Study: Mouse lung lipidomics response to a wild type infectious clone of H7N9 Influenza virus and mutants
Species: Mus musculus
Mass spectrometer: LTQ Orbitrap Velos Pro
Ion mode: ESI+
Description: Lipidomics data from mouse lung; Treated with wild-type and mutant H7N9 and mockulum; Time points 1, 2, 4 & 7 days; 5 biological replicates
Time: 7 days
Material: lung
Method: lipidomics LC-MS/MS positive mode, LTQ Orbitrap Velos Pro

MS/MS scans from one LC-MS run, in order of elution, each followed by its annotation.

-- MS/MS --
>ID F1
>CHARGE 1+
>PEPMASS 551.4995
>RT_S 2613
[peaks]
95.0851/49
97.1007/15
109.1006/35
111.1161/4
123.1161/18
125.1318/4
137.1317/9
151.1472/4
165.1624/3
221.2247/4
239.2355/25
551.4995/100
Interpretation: Ion formula C35H67O4+; adduct and structure open. Likely class: Glycerolipids. Estimated probability 1.00.
Annotated peaks: 551.4995 precursor; 239.2355 C16H31O+; 221.2247 C16H29+; 165.1624 C12H21+; 151.1472 C11H19+; 137.1317 C10H17+; 125.1318 C9H17+; 123.1161 C9H15+; 111.1161 C8H15+; 109.1006 C8H13+; 97.1007 C7H13+; 95.0851 C7H11+

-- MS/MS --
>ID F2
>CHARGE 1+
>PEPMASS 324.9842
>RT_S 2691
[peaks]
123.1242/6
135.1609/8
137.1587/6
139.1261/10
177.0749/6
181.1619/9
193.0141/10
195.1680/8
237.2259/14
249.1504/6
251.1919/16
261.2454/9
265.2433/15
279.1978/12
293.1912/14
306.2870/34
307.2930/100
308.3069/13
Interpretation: No annotation.

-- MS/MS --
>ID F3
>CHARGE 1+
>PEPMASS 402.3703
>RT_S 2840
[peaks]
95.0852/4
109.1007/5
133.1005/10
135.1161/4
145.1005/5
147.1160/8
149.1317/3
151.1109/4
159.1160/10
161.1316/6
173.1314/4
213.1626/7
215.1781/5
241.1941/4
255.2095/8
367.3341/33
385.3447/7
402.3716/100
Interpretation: Ion formula C27H48NO+; adduct and structure open. Likely class: Steroids and steroid derivatives. Estimated probability 1.00.
Annotated peaks: 402.3716 precursor; 385.3447 C27H45O+ (loss of NH3); 367.3341 C27H43+ (loss of H2O + NH3); 215.1781 C16H23+; 213.1626 C16H21+; 173.1314 C13H17+; 161.1316 C12H17+; 159.1160 C12H15+; 151.1109 C10H15O+; 149.1317 C11H17+; 147.1160 C11H15+; 145.1005 C11H13+; 135.1161 C10H15+; 133.1005 C10H13+; 109.1007 C8H13+; 95.0852 C7H11+

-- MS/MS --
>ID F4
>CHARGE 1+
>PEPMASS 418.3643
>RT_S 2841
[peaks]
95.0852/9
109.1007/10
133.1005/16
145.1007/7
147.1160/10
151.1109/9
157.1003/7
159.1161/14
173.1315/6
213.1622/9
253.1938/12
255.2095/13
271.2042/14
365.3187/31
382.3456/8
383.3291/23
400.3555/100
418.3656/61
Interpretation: Ion formula C27H48NO2+; adduct and structure open. Likely class: Steroids and steroid derivatives. Estimated probability 1.00.
Annotated peaks: 418.3656 precursor; 400.3555 C27H46NO+ (loss of H2O); 383.3291 C27H43O+ (loss of H2O + NH3); 382.3456 C27H44N+ (loss of 2 H2O); 365.3187 C27H41+ (loss of 2 H2O + NH3); 213.1622 C16H21+; 173.1315 C13H17+; 159.1161 C12H15+; 157.1003 C12H13+; 151.1109 C10H15O+; 147.1160 C11H15+; 145.1007 C11H13+; 133.1005 C10H13+; 109.1007 C8H13+; 95.0852 C7H11+

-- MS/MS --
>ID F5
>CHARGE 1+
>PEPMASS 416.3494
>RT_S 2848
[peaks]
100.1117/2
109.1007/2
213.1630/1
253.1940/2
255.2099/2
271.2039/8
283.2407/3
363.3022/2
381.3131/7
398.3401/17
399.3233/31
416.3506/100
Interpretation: Ion formula C27H46NO2+; adduct and structure open. Likely class: Steroids and steroid derivatives. Estimated probability 0.99.
Ranked candidates for C27H45NO2 [M+H]+: 0.33 CC(CN)CCC1OC2CC3C4CCC5CC(=O)CCC5(C)C4CCC3(C)C2C1C; 0.12 CC(CN)CCC(=O)C(C)C1CCC2C3CC=C4CC(O)CCC4(C)C3CCC12C; 0.05 CC(CO)CCC1OC2CC3C4CC=C5CC(N)CCC5(C)C4CCC3(C)C2C1C; 0.50 other
Annotated peaks: 416.3506 precursor; 399.3233 C27H43O2+ (loss of NH3); 398.3401 C27H44NO+ (loss of H2O); 381.3131 C27H41O+ (loss of H2O + NH3); 363.3022 C27H39+ (loss of 2 H2O + NH3); 283.2407 C21H31+; 271.2039 C19H27O+; 255.2099 C19H27+; 213.1630 C16H21+; 109.1007 C8H13+; 100.1117 C6H14N+

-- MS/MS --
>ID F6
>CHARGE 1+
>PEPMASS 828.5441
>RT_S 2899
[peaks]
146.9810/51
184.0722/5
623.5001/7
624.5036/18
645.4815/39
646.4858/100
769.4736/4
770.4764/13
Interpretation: Ion formula C46H80NNaO8P+; adduct and structure open. Likely class: Glycerophospholipids. Estimated probability 0.98.
Annotated peaks: 769.4736 C43H71NaO8P+ (loss of C3H9N); 624.5036 C35H72NNaO4P+; 146.9810 C2H5NaO4P+

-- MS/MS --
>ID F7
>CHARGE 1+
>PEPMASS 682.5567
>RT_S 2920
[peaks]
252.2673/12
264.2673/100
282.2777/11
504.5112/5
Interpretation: C40H76NO7+; most likely C40H77NO8 as [M+H-H2O]+. No structure assigned. Likely class: Sphingolipids. Estimated probability 0.99.
Annotated peaks: 504.5112 C34H66NO+; 282.2777 C18H36NO+; 264.2673 C18H34N+; 252.2673 C17H34N+

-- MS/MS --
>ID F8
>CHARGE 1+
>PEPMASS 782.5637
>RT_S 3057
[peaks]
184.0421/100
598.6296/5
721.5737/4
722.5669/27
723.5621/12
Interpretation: Ion formula C44H81NO8P+; adduct and structure open. Likely class: Glycerophospholipids. Estimated probability 0.90.
Annotated peaks: 723.5621 C43H80O6P+ (loss of CHNO2)

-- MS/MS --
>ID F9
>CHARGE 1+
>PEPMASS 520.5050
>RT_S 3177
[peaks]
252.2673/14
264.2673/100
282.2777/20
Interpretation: Lipid: Cer 18:1;O2/16:0 (C34H67NO3, [M+H-H2O]+). Double-bond positions are not determined.
Annotated peaks: 282.2777 C18H36NO+; 264.2673 C18H34N+; 252.2673 C17H34N+

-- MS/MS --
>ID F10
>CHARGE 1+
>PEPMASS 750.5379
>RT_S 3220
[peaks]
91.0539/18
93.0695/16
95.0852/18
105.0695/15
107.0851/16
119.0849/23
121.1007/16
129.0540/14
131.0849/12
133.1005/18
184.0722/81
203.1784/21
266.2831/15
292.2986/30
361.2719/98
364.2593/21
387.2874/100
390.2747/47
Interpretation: Ion formula C43H77NO7P+; adduct and structure open. Estimated probability 1.00.
Annotated peaks: 390.2747 C20H41NO4P+; 387.2874 C25H39O3+; 364.2593 C18H39NO4P+; 361.2719 C23H37O3+; 292.2986 C20H38N+; 266.2831 C18H36N+; 203.1784 C15H23+; 184.0722 C5H15NO4P+; 133.1005 C10H13+; 131.0849 C10H11+; 129.0540 C6H9O3+; 121.1007 C9H13+; 119.0849 C9H11+; 107.0851 C8H11+; 105.0695 C8H9+; 95.0852 C7H11+; 93.0695 C7H9+; 91.0539 C7H7+

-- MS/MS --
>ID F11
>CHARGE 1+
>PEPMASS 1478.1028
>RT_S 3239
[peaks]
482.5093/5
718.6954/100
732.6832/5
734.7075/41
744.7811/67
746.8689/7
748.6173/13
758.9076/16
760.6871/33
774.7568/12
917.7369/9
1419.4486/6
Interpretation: Unassigned.

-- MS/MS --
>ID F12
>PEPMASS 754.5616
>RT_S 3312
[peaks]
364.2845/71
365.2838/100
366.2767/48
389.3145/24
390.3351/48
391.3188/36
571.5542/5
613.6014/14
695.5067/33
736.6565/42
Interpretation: Unassigned.

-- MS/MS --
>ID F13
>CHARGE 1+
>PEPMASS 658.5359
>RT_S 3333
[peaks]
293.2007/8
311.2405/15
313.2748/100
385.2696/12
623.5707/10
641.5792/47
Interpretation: Ion formula C41H72NO5+; adduct and structure open. Likely class: Glycerolipids. Estimated probability 0.98.
Annotated peaks: 313.2748 C22H35N+•

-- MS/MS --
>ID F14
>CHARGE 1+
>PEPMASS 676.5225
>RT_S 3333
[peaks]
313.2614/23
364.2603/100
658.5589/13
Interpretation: Lipid PE O-32:1 (C37H74NO7P, [M+H]+); chains and positions are not fixed. Estimated probability 0.97.

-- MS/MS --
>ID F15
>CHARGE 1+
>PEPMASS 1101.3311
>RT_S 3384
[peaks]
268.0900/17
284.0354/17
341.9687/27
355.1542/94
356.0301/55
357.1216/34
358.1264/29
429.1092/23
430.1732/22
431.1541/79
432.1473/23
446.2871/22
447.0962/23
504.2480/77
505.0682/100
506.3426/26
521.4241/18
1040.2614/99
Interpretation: Unassigned.

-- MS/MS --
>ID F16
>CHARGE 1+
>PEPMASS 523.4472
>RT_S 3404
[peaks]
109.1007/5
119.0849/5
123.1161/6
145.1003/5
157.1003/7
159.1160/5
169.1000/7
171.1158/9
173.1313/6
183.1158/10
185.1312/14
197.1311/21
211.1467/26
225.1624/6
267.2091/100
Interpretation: Ion formula C36H59O2+; adduct and structure open. Estimated probability 0.96.
Annotated peaks: 267.2091 C20H27+; 225.1624 C17H21+; 211.1467 C16H19+; 197.1311 C15H17+; 185.1312 C14H17+; 183.1158 C14H15+; 173.1313 C13H17+; 171.1158 C13H15+; 169.1000 C13H13+; 159.1160 C12H15+; 157.1003 C12H13+; 145.1003 C11H13+; 123.1161 C9H15+; 119.0849 C9H11+; 109.1007 C8H13+

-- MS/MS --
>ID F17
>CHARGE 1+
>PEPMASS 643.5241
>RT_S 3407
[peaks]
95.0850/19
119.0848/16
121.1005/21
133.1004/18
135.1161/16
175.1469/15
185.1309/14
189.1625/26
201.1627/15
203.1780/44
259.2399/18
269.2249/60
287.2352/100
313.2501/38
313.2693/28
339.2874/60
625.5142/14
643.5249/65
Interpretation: C41H71O5+; most likely C41H70O5 as [M+H]+. No structure assigned. Estimated probability 0.99.
Annotated peaks: 643.5249 precursor; 625.5142 C41H69O4+ (loss of H2O); 339.2874 C21H39O3+; 313.2501 C22H33O+; 287.2352 C20H31O+; 269.2249 C20H29+; 259.2399 C19H31+; 203.1780 C15H23+; 201.1627 C15H21+; 189.1625 C14H21+; 185.1309 C14H17+; 175.1469 C13H19+; 135.1161 C10H15+; 133.1004 C10H13+; 121.1005 C9H13+; 119.0848 C9H11+; 95.0850 C7H11+

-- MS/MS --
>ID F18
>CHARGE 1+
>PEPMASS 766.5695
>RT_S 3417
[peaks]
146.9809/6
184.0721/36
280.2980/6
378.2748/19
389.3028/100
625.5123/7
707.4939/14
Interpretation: Ion formula C44H81NO7P+; adduct and structure open. Likely class: Glycerophospholipids. Estimated probability 0.99.
Annotated peaks: 625.5123 C34H74O7P+; 389.3028 C25H41O3+; 378.2748 C19H41NO4P+; 280.2980 C19H38N+; 184.0721 C5H15NO4P+

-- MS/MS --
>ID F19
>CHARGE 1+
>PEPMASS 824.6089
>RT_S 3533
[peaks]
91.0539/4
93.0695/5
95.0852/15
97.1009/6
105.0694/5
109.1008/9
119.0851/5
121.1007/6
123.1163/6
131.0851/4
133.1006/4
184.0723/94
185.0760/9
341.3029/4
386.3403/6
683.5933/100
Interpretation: Ion formula C47H87NO8P+; adduct and structure open. Estimated probability 0.99.
Annotated peaks: 683.5933 C45H79O4+; 386.3403 C26H44NO+; 341.3029 C21H41O3+; 184.0723 C5H15NO4P+; 133.1006 C10H13+; 131.0851 C10H11+; 123.1163 C9H15+; 121.1007 C9H13+; 119.0851 C9H11+; 109.1008 C8H13+; 105.0694 C8H9+; 97.1009 C7H13+; 95.0852 C7H11+; 93.0695 C7H9+; 91.0539 C7H7+

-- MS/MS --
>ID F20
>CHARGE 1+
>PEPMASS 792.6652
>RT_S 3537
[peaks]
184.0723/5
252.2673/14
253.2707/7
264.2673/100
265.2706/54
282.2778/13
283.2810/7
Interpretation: C48H90NO7+; most likely C48H91NO8 as [M+H-H2O]+. No structure assigned. Likely class: Sphingolipids. Estimated probability 0.98.
Annotated peaks: 282.2778 C18H36NO+; 264.2673 C18H34N+; 252.2673 C17H34N+

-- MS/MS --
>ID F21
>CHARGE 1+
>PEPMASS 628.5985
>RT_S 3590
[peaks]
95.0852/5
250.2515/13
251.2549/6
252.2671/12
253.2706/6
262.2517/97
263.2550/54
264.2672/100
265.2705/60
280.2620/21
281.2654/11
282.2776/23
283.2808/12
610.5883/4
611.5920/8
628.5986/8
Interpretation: Fragments are those of a ceramide. Mass fits Cer 42:3;O2, C42H79NO3, as [M+H-H2O]+.
Annotated peaks: 628.5986 precursor; 610.5883 C42H76NO+ (loss of H2O); 282.2776 C18H36NO+; 280.2620 C18H34NO+; 264.2672 C18H34N+; 262.2517 C18H32N+; 252.2671 C17H34N+; 250.2515 C17H32N+; 95.0852 C7H11+

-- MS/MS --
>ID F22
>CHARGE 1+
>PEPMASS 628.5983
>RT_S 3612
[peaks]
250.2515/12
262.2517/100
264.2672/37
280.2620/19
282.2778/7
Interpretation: Fragments are those of a ceramide. Mass fits Cer 42:3;O2, C42H79NO3, as [M+H-H2O]+.
Annotated peaks: 282.2778 C18H36NO+; 280.2620 C18H34NO+; 264.2672 C18H34N+; 262.2517 C18H32N+; 250.2515 C17H32N+

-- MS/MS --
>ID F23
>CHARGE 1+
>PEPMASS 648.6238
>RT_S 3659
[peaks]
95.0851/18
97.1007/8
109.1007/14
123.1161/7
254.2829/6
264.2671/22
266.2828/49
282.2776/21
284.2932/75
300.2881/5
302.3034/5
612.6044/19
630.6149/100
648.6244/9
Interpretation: C42H82NO3+; most likely C42H81NO3 as [M+H]+. No structure assigned. Estimated probability 0.97.
Annotated peaks: 648.6244 precursor; 630.6149 C42H80NO2+ (loss of H2O); 612.6044 C42H78NO+ (loss of 2 H2O); 302.3034 C18H40NO2+; 300.2881 C18H38NO2+; 284.2932 C18H38NO+; 282.2776 C18H36NO+; 266.2828 C18H36N+; 264.2671 C18H34N+; 254.2829 C17H36N+; 123.1161 C9H15+; 109.1007 C8H13+; 97.1007 C7H13+; 95.0851 C7H11+

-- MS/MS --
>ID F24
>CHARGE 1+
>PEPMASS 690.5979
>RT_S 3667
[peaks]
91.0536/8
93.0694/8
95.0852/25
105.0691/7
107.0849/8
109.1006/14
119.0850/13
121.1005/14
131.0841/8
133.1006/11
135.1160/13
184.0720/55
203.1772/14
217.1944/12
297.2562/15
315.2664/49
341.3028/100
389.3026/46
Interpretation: Level 3: DG 18:0_22:4 | C43H76O5 | [M+NH4]+.
Annotated peaks: 389.3026 C25H41O3+; 341.3028 C21H41O3+; 315.2664 C22H35O+; 297.2562 C22H33+; 217.1944 C16H25+; 135.1160 C10H15+; 133.1006 C10H13+; 131.0841 C10H11+; 121.1005 C9H13+; 119.0850 C9H11+; 109.1006 C8H13+; 107.0849 C8H11+; 105.0691 C8H9+; 95.0852 C7H11+; 93.0694 C7H9+; 91.0536 C7H7+

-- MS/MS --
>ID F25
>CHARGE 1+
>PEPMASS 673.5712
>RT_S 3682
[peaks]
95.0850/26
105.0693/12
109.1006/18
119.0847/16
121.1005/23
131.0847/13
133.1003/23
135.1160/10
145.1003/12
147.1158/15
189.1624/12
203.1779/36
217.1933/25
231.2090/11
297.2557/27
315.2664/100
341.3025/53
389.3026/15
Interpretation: C43H77O5+; most likely C43H76O5 as [M+H]+. No structure assigned. Likely class: Glycerolipids. Estimated probability 0.99.
Annotated peaks: 389.3026 C25H41O3+; 341.3025 C21H41O3+; 315.2664 C22H35O+; 297.2557 C22H33+; 231.2090 C17H27+; 217.1933 C16H25+; 203.1779 C15H23+; 189.1624 C14H21+; 147.1158 C11H15+; 145.1003 C11H13+; 135.1160 C10H15+; 133.1003 C10H13+; 131.0847 C10H11+; 121.1005 C9H13+; 119.0847 C9H11+; 109.1006 C8H13+; 105.0693 C8H9+; 95.0850 C7H11+

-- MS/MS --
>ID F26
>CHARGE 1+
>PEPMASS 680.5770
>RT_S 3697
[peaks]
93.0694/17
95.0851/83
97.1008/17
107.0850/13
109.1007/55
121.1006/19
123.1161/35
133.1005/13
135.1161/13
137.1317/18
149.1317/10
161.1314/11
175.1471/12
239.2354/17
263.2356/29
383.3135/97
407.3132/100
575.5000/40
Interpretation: Tentative composition C41H78NO6+.
Annotated peaks: 575.5000 C37H67O4+; 407.3132 C25H43O4+; 383.3135 C23H43O4+; 263.2356 C18H31O+; 239.2354 C16H31O+; 175.1471 C13H19+; 161.1314 C12H17+; 149.1317 C11H17+; 137.1317 C10H17+; 135.1161 C10H15+; 133.1005 C10H13+; 123.1161 C9H15+; 121.1006 C9H13+; 109.1007 C8H13+; 107.0850 C8H11+; 97.1008 C7H13+; 95.0851 C7H11+; 93.0694 C7H9+

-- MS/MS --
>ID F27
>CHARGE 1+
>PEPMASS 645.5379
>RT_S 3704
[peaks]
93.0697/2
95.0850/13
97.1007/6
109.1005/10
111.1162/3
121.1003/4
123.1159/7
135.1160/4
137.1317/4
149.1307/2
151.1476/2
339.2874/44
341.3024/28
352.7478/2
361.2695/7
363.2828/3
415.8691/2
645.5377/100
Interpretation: C39H74NaO5+; most likely C39H74O5 as [M+Na]+. No structure assigned. Likely class: Glycerolipids. Estimated probability 0.98.
Annotated peaks: 645.5377 precursor; 361.2695 C21H38NaO3+; 341.3024 C21H41O3+; 339.2874 C21H39O3+; 151.1476 C11H19+; 137.1317 C10H17+; 135.1160 C10H15+; 123.1159 C9H15+; 121.1003 C9H13+; 111.1162 C8H15+; 109.1005 C8H13+; 97.1007 C7H13+; 95.0850 C7H11+; 93.0697 C7H9+

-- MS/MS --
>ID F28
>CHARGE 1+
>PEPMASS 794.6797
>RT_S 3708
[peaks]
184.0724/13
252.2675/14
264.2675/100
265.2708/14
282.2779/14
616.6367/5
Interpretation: C48H92NO7+; most likely C48H93NO8 as [M+H-H2O]+. No structure assigned. Estimated probability 0.99.
Annotated peaks: 616.6367 C42H82NO+; 282.2779 C18H36NO+; 264.2675 C18H34N+; 252.2675 C17H34N+; 184.0724 C9H12O4+•

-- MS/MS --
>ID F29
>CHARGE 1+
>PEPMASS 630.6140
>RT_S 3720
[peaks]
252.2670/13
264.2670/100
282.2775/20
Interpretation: C42H80NO2+; most likely C42H81NO3 as [M+H-H2O]+. No structure assigned. Likely class: Sphingolipids. Estimated probability 1.00.
Annotated peaks: 282.2775 C18H36NO+; 264.2670 C18H34N+; 252.2670 C17H34N+
